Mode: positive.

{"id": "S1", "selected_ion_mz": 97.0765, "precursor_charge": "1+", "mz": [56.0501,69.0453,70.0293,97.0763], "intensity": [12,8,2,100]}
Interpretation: The ion is C5H9N2+. Retention 7.1 min.
Peak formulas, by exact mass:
56.0501 C3H6N+ (loss of C2H3N)
69.0453 C3H5N2+ (loss of C2H4)
97.0763 precursor

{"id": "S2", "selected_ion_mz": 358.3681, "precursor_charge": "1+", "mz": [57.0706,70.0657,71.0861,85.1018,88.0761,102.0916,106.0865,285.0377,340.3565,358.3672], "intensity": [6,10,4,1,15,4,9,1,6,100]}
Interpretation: The ion is C22H48NO2+. Retention 7.1 min.
Peak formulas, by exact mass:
57.0706 C4H9+
71.0861 C5H11+
85.1018 C6H13+
340.3565 C22H46NO+ (loss of H2O)
358.3672 precursor

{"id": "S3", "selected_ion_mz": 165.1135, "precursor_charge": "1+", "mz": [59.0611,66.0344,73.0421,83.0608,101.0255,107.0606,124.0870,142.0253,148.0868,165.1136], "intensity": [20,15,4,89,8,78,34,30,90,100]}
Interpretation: The ion is C8H13N4+. Retention 7.2 min.
Peak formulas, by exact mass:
59.0611 C2H7N2+
66.0344 C4H4N+ (loss of C4H9N3)
83.0608 C4H7N2+ (loss of C4H6N2)
107.0606 C6H7N2+ (loss of C2H6N2)
124.0870 C6H10N3+ (loss of C2H3N)
148.0868 C8H10N3+ (loss of NH3)
165.1136 precursor

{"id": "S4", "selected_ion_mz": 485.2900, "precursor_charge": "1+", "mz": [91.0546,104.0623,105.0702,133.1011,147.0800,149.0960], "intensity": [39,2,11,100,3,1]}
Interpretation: C29H40O6, [M+H]+: CCCc1ccc(C2OC(C(O)CO)C3OC(c4ccc(CCC)cc4)OC(CCC)C3O2)cc1 or an isomer (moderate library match). Retention 7.5 min.
Peak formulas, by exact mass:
91.0546 C7H7+
105.0702 C8H9+
133.1011 C10H13+
147.0800 C10H11O+
149.0960 C10H13O+

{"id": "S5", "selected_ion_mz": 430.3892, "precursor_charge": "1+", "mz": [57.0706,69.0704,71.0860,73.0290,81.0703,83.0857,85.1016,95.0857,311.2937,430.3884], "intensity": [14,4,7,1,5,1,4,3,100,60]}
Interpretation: The ion is C25H52NO4+. Retention 7.5 min.
Ranked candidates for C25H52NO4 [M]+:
bis(2-hydroxyethyl)-methyl-(2-octadecanoyloxyethyl)azanium, CCCCCCCCCCCCCCCCCC(=O)OCC[N+](C)(CCO)CCO 36%
something else 64%
Peak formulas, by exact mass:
57.0706 C4H9+
69.0704 C5H9+
71.0860 C5H11+
81.0703 C6H9+
85.1016 C6H13+
311.2937 C20H39O2+
430.3884 precursor

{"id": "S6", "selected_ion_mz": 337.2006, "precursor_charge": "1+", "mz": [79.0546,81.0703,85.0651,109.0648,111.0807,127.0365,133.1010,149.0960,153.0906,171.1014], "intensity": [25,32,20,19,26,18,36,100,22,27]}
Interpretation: Likely formula C19H28O5 ([M+H]+, ion C19H29O5+). Retention 7.5 min.
Peak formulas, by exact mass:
79.0546 C6H7+
81.0703 C6H9+
85.0651 C5H9O+
109.0648 C7H9O+
111.0807 C7H11O+
133.1010 C10H13+
149.0960 C10H13O+
153.0906 C9H13O2+
171.1014 C9H15O3+

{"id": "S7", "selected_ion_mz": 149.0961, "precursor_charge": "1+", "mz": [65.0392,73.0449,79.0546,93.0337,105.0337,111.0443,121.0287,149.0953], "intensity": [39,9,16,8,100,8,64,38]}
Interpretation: The ion is C10H13O+. Retention 7.6 min.
Ranked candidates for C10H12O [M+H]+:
Cuminaldehyde, CC(C)c1ccc(C=O)cc1 25%
Butyrophenone, CCCC(=O)c1ccccc1 5%
something else 70%
Peak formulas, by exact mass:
65.0392 C5H5+ (loss of C5H8O)
79.0546 C6H7+ (loss of C4H6O)
93.0337 C6H5O+ (loss of C4H8)
105.0337 C7H5O+ (loss of C3H8)
149.0953 precursor

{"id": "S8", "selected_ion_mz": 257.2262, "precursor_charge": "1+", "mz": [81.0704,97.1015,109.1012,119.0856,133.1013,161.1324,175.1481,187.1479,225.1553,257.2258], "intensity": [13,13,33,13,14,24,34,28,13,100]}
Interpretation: The ion is C19H29+. Retention 7.6 min.
Peak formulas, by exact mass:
81.0704 C6H9+
97.1015 C7H13+
109.1012 C8H13+
119.0856 C9H11+
133.1013 C10H13+
161.1324 C12H17+ (loss of C7H12)
175.1481 C13H19+ (loss of C6H10)
187.1479 C14H19+ (loss of C5H10)
257.2258 precursor

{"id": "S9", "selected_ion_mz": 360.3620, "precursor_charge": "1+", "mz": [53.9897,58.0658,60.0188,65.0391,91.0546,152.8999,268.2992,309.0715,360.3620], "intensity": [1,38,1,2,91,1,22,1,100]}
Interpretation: Cetalkonium, CCCCCCCCCCCCCCCC[N+](C)(C)Cc1ccccc1 or a close isomer (C25H46N, [M]+). Class: Benzene and substituted derivatives. Retention 7.7 min.
Ranked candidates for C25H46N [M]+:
Cetalkonium, CCCCCCCCCCCCCCCC[N+](C)(C)Cc1ccccc1 97%
something else 3%
Peak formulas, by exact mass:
58.0658 C3H8N+
91.0546 C7H7+
268.2992 C18H38N+ (loss of C7H8)
360.3620 precursor

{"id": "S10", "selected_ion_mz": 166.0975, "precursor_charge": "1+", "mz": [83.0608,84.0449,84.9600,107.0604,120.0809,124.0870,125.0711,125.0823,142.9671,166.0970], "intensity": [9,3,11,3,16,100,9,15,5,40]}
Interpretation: Likely formula C8H11N3O ([M+H]+, ion C8H12N3O+). Retention 7.8 min.
Peak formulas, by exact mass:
83.0608 C4H7N2+ (loss of C4H5NO)
124.0870 C6H10N3+ (loss of C2H2O)
125.0711 C6H9N2O+ (loss of C2H3N)
166.0970 precursor

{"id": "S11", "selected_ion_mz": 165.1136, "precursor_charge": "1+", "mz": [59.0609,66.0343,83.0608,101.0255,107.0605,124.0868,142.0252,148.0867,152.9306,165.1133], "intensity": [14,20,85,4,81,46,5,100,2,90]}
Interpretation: The ion is C8H13N4+. Retention 7.8 min.
Peak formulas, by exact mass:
59.0609 C2H7N2+
66.0343 C4H4N+ (loss of C4H9N3)
83.0608 C4H7N2+ (loss of C4H6N2)
107.0605 C6H7N2+ (loss of C2H6N2)
124.0868 C6H10N3+ (loss of C2H3N)
148.0867 C8H10N3+ (loss of NH3)
165.1133 precursor

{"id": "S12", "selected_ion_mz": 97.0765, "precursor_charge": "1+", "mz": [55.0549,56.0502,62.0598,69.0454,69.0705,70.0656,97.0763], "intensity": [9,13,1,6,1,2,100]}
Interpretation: The ion is C5H9N2+. Retention 8.0 min.
Peak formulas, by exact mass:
55.0549 C4H7+ (loss of CH2N2)
56.0502 C3H6N+ (loss of C2H3N)
69.0454 C3H5N2+ (loss of C2H4)
70.0656 C4H8N+ (loss of HCN)
97.0763 precursor

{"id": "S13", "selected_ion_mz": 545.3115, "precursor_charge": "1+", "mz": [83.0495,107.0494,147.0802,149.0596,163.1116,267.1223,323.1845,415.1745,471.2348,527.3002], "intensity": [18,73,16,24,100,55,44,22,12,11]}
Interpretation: The ion is C31H45O8+. Retention 8.0 min.
Peak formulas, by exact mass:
83.0495 C5H7O+
107.0494 C7H7O+
147.0802 C10H11O+
149.0596 C9H9O2+
163.1116 C11H15O+
267.1223 C14H19O5+
323.1845 C18H27O5+
415.1745 C23H27O7+
527.3002 C31H43O7+ (loss of H2O)

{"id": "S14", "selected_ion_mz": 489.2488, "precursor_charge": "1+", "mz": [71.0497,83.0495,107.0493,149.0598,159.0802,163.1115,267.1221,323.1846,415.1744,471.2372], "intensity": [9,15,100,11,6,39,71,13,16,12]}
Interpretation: The ion is C27H37O8+. Retention 8.0 min.
Peak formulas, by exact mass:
71.0497 C4H7O+
83.0495 C5H7O+
107.0493 C7H7O+
149.0598 C9H9O2+
159.0802 C11H11O+
163.1115 C11H15O+
267.1221 C14H19O5+
323.1846 C18H27O5+
415.1744 C23H27O7+ (loss of C4H10O)
471.2372 C27H35O7+ (loss of H2O)

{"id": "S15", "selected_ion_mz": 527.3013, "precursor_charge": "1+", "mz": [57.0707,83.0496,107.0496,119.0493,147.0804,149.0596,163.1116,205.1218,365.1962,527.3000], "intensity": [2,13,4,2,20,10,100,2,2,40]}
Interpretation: The ion is C31H43O7+. Another ion of the same compound would help confirm this. Retention 8.0 min.
Peak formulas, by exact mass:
83.0496 C5H7O+
147.0804 C10H11O+
149.0596 C9H9O2+
163.1116 C11H15O+
527.3000 precursor

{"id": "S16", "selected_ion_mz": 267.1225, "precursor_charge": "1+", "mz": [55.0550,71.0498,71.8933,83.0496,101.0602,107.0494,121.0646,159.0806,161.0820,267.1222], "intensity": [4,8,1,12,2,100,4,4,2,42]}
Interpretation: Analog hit: Phomopsolid B | CC=C(C)C(=O)OC1C=CC(=O)OC1C=CC(O)C(C)O | [M+H-H2O]+ | delta -12.0000 | -C. Ion formula C14H19O5+. The link is tentative. Co-elutes with S13, which gives this ion as a fragment: possibly formed in the source. Retention 8.0 min.
Peak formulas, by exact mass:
55.0550 C4H7+
71.0498 C4H7O+
83.0496 C5H7O+
101.0602 C5H9O2+
107.0494 C7H7O+
121.0646 C8H9O+
267.1222 precursor

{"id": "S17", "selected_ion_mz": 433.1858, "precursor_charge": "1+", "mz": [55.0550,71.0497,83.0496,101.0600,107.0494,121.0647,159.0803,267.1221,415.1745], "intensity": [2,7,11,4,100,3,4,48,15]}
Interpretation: The ion is C23H29O8+. Retention 8.1 min.
Peak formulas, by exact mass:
71.0497 C4H7O+
83.0496 C5H7O+
101.0600 C5H9O2+
107.0494 C7H7O+
159.0803 C11H11O+
267.1221 C14H19O5+
415.1745 C23H27O7+ (loss of H2O)

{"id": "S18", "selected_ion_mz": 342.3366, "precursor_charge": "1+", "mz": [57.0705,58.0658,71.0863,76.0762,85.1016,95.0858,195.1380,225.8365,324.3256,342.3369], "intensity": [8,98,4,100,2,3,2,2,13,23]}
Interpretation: Likely formula C21H43NO2 ([M+H]+, ion C21H44NO2+). Retention 8.3 min.
Ranked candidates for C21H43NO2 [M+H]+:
N-(2-hydroxypropyl)octadecanamide, CCCCCCCCCCCCCCCCCC(=O)NCC(C)O 48%
something else 52%
Peak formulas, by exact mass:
57.0705 C4H9+
58.0658 C3H8N+
71.0863 C5H11+
76.0762 C3H10NO+
324.3256 C21H42NO+ (loss of H2O)
342.3369 precursor

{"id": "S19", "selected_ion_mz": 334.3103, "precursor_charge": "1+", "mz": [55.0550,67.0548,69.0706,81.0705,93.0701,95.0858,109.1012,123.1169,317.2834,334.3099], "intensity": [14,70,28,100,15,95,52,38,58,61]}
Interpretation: The ion is C22H40NO+. Retention 8.3 min.
Peak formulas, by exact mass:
55.0550 C4H7+
67.0548 C5H7+
69.0706 C5H9+
81.0705 C6H9+
93.0701 C7H9+
95.0858 C7H11+
109.1012 C8H13+
123.1169 C9H15+
317.2834 C22H37O+ (loss of NH3)
334.3099 precursor

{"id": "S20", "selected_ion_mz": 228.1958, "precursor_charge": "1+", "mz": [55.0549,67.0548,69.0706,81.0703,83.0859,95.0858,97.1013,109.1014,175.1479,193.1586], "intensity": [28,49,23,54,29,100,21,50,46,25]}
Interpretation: The ion is C13H26NO2+. Retention 8.4 min.
Peak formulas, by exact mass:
55.0549 C4H7+
67.0548 C5H7+
69.0706 C5H9+
81.0703 C6H9+
83.0859 C6H11+
95.0858 C7H11+
97.1013 C7H13+
109.1014 C8H13+
175.1479 C13H19+ (loss of 2 H2O + NH3)
193.1586 C13H21O+ (loss of H2O + NH3)

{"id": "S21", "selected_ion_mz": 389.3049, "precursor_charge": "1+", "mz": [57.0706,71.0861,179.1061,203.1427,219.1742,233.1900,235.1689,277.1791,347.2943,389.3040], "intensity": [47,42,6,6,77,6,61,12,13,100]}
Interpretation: The ion is C25H41O3+. Retention 8.4 min.
Peak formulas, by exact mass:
57.0706 C4H9+
71.0861 C5H11+
179.1061 C11H15O2+
203.1427 C14H19O+
219.1742 C15H23O+
233.1900 C16H25O+
235.1689 C15H23O2+
277.1791 C17H25O3+
347.2943 C23H39O2+ (loss of C2H2O)
389.3040 precursor

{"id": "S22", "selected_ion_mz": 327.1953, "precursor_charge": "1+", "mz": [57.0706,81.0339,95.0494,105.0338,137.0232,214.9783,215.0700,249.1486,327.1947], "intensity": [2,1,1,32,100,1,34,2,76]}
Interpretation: C21H26O3, seen as [M+H]+. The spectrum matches Octabenzone, CCCCCCCCOc1ccc(C(=O)c2ccccc2)c(O)c1 (MSI level 2). Retention 8.6 min.
Peak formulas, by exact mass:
57.0706 C4H9+ (piece *CCCC)
81.0339 C5H5O+
95.0494 C6H7O+
105.0338 C7H5O+ benzoyl
137.0232 C7H5O3+
215.0700 C13H11O3+ (piece *Oc1ccc(C(=O)c2ccccc2)c(O)c1)
249.1486 C15H21O3+ (loss of C6H6)
327.1947 precursor

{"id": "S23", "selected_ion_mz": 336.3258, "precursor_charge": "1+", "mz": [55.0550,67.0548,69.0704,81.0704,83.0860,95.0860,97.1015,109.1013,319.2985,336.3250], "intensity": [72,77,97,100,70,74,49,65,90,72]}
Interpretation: The ion is C22H42NO+. Retention 8.7 min.
Peak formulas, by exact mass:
55.0550 C4H7+
67.0548 C5H7+
69.0704 C5H9+
81.0704 C6H9+
83.0860 C6H11+
95.0860 C7H11+
97.1015 C7H13+
109.1013 C8H13+
319.2985 C22H39O+ (loss of NH3)
336.3250 precursor

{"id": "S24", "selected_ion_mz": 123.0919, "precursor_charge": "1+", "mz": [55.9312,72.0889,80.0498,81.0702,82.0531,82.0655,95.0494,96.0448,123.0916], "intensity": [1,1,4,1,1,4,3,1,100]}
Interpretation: The ion is C7H11N2+. Retention 9.0 min.
Peak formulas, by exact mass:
80.0498 C5H6N+ (loss of C2H5N)
81.0702 C6H9+ (loss of CH2N2)
82.0655 C5H8N+ (loss of C2H3N)
123.0916 precursor

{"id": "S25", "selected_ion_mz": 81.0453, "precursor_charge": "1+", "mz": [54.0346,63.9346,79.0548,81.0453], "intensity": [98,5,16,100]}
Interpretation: Likely formula C4H4N2 ([M+H]+, ion C4H5N2+). Retention 9.0 min.
Ranked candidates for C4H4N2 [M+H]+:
Pyrimidine, c1cncnc1 16%
Pyrazine, c1cnccn1 13%
Pyridazine, c1ccnnc1 4%
something else 67%
Peak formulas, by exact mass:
54.0346 C3H4N+ (loss of HCN)
81.0453 precursor

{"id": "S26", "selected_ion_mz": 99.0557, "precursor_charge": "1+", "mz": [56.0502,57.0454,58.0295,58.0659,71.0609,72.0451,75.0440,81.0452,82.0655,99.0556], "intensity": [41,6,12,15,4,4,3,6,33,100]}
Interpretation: The ion is C4H7N2O+. Retention 9.0 min.
Peak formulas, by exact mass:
56.0502 C3H6N+ (loss of HNCO)
57.0454 C2H5N2+ (loss of C2H2O)
58.0295 C2H4NO+ (loss of C2H3N)
71.0609 C3H7N2+ (loss of CO)
72.0451 C3H6NO+ (loss of HCN)
81.0452 C4H5N2+ (loss of H2O)
99.0556 precursor

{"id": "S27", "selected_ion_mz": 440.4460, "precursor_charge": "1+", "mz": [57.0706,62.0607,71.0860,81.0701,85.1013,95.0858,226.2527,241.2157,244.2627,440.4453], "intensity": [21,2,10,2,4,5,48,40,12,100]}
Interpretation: Likely formula C28H57NO2 ([M+H]+, ion C28H58NO2+). Class: Fatty Acyls. Retention 9.0 min.
Peak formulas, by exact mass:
57.0706 C4H9+
62.0607 C2H8NO+
71.0860 C5H11+
81.0701 C6H9+
85.1013 C6H13+
95.0858 C7H11+
226.2527 C15H32N+
241.2157 C15H29O2+
244.2627 C15H34NO+
440.4453 precursor

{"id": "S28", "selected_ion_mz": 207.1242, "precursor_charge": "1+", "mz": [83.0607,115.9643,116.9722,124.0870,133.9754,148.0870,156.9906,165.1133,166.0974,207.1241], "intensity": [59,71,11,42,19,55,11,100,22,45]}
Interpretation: The ion is C10H15N4O+. Retention 9.1 min.
Peak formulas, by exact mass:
83.0607 C4H7N2+
124.0870 C6H10N3+ (loss of C4H5NO)
148.0870 C8H10N3+ (loss of C2H5NO)
165.1133 C8H13N4+ (loss of C2H2O)
166.0974 C8H12N3O+ (loss of C2H3N)
207.1241 precursor

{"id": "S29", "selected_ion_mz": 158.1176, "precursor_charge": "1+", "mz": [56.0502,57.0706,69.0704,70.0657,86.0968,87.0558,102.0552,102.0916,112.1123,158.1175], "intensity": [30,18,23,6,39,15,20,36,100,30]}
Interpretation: Likely formula C8H15NO2 ([M+H]+, ion C8H16NO2+). Retention 9.1 min.
Ranked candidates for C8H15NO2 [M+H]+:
2-(ethenylamino)-4-methylpentanoic acid, C=CNC(CC(C)C)C(=O)O 13%
2-methyl-4-(2-methylpropyl)-1,3-oxazolidin-5-one, CC(C)CC1NC(C)OC1=O 4%
something else 83%
Peak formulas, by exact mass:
56.0502 C3H6N+
57.0706 C4H9+
69.0704 C5H9+ (loss of C3H7NO2)
70.0657 C4H8N+ (loss of C4H8O2)
86.0968 C5H12N+ (loss of C3H4O2)
102.0552 C4H8NO2+ (loss of C4H8)
102.0916 C5H12NO+ (loss of C3H4O)
112.1123 C7H14N+ (loss of CH2O2)
158.1175 precursor

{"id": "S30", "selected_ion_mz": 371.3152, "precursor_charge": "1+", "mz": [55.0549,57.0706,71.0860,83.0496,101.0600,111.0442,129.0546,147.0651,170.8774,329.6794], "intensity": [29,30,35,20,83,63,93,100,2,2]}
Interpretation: Neutral formula C22H42O4 ([M+H]+); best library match Di(2-ethylhexyl) adipate, SMILES CCCCC(CC)COC(=O)CCCCC(=O)OCC(CC)CCCC. Retention 9.1 min.
Peak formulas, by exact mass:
55.0549 C4H7+
57.0706 C4H9+ (piece *CCCC)
71.0860 C5H11+
83.0496 C5H7O+
101.0600 C5H9O2+
111.0442 C6H7O2+
129.0546 C6H9O3+
147.0651 C6H11O4+

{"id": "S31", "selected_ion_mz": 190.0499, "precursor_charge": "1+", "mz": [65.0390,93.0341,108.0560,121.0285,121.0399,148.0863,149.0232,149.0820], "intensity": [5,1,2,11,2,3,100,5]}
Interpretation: The ion is C10H8NO3+. Retention 9.2 min.
Peak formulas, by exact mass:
65.0390 C5H5+
121.0285 C7H5O2+ (loss of C3H3NO)
149.0232 C8H5O3+ (loss of C2H3N)

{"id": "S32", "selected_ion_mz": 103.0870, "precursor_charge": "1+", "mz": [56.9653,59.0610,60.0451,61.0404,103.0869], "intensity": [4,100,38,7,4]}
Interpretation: Likely formula C4H10N2O ([M+H]+, ion C4H11N2O+). Retention 9.3 min.
Ranked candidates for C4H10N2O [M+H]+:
2,5-dimethyl-1,3,4-oxadiazolidine, CC1NNC(C)O1 9%
3,5-dimethyl-1,2,4-oxadiazolidine, CC1NOC(C)N1 3%
something else 88%
Peak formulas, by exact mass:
59.0610 C2H7N2+ (loss of C2H4O)
60.0451 C2H6NO+ (loss of C2H5N)
103.0869 precursor

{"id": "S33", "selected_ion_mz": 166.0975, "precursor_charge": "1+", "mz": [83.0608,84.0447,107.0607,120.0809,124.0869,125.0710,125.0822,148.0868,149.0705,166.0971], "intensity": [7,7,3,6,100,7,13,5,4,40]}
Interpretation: The ion is C8H12N3O+. Retention 9.3 min.
Peak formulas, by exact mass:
83.0608 C4H7N2+ (loss of C4H5NO)
84.0447 C4H6NO+ (loss of C4H6N2)
124.0869 C6H10N3+ (loss of C2H2O)
125.0710 C6H9N2O+ (loss of C2H3N)
148.0868 C8H10N3+ (loss of H2O)
149.0705 C8H9N2O+ (loss of NH3)
166.0971 precursor

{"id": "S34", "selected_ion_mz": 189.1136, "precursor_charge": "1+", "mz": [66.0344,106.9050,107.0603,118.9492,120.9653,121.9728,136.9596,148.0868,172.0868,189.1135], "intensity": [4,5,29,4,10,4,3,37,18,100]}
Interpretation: The ion is C10H13N4+. Retention 9.4 min.
Peak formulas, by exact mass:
66.0344 C4H4N+
107.0603 C6H7N2+ (loss of C4H6N2)
148.0868 C8H10N3+ (loss of C2H3N)
172.0868 C10H10N3+ (loss of NH3)
189.1135 precursor

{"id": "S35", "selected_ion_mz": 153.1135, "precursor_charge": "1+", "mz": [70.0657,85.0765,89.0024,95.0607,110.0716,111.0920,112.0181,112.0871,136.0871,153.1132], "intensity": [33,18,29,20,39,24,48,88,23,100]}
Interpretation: The ion is C7H13N4+. Retention 9.5 min.
Peak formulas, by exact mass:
70.0657 C4H8N+ (loss of C3H5N3)
85.0765 C4H9N2+ (loss of C3H4N2)
95.0607 C5H7N2+ (loss of C2H6N2)
110.0716 C5H8N3+ (loss of C2H5N)
111.0920 C6H11N2+ (loss of CH2N2)
112.0871 C5H10N3+ (loss of C2H3N)
136.0871 C7H10N3+ (loss of NH3)
153.1132 precursor

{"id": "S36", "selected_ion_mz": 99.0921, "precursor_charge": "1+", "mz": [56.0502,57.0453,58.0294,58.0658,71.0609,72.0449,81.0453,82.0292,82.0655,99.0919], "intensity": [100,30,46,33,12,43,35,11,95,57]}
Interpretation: The ion is C5H11N2+. Retention 9.5 min.
Peak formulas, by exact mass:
56.0502 C3H6N+ (loss of C2H5N)
57.0453 C2H5N2+ (loss of C3H6)
58.0658 C3H8N+ (loss of C2H3N)
71.0609 C3H7N2+ (loss of C2H4)
82.0655 C5H8N+ (loss of NH3)
99.0919 precursor

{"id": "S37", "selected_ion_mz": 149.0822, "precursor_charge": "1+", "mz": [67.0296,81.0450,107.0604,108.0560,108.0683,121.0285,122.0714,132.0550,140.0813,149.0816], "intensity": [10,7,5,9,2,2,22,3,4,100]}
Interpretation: The ion is C7H9N4+. Retention 9.5 min.
Peak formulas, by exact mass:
67.0296 C3H3N2+ (loss of C4H6N2)
81.0450 C4H5N2+ (loss of C3H4N2)
107.0604 C6H7N2+ (loss of CH2N2)
108.0560 C5H6N3+ (loss of C2H3N)
108.0683 C6H8N2+•
122.0714 C6H8N3+ (loss of HCN)
132.0550 C7H6N3+ (loss of NH3)
149.0816 precursor

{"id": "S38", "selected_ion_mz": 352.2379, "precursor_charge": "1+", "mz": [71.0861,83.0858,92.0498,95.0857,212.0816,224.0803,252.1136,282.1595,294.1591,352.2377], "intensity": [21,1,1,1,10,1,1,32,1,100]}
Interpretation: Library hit: CCC(C)(C)c1cc(-n2nc3ccccc3n2)c(O)c(C(C)(C)CC)c1; C22H29N3O; [M+H]+. Regioisomers cannot be ruled out by MS2. Retention 9.5 min.
Peak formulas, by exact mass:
71.0861 C5H11+ (piece *C(C)(C)CC)
92.0498 C6H6N+
212.0816 C12H10N3O+
252.1136 C15H14N3O+
282.1595 C17H20N3O+ (loss of C5H10)
352.2377 precursor

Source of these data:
Instrument: Q Exactive Plus
Method: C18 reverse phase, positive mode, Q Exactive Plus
State: OK
Setting: city: Newalla
Material: backyard soil
Extract: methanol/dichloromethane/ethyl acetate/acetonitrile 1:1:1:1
Title: Universtiy of Oklahoma USA soils 2019
